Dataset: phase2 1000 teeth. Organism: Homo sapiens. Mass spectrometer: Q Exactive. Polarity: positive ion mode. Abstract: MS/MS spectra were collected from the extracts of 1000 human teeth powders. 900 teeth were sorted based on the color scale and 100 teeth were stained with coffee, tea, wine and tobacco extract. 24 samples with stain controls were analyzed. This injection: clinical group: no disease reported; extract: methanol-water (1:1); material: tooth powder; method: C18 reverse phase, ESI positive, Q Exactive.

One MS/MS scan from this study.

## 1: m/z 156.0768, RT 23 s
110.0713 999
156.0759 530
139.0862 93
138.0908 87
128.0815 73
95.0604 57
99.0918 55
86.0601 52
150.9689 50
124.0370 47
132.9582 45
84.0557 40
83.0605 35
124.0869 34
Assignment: Ion C6H10N3O2+, likely [M+H]+ of C6H9N3O2; structure open.
Candidates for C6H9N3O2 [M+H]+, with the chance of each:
- histidine, NC(Cc1c[nH]cn1)C(=O)O 0.17
- none of these 0.83
Annotated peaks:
- 84.0557 C3H6N3+ (loss of C3H4O2)
- 86.0601 C4H8NO+ (loss of C2H2N2O)
- 95.0604 C5H7N2+ (loss of CH3NO2)
- 110.0713 C5H8N3+ (loss of CH2O2)
- 128.0815 C5H10N3O+ (loss of CO)
- 156.0759 C6H10N3O2+ (precursor)
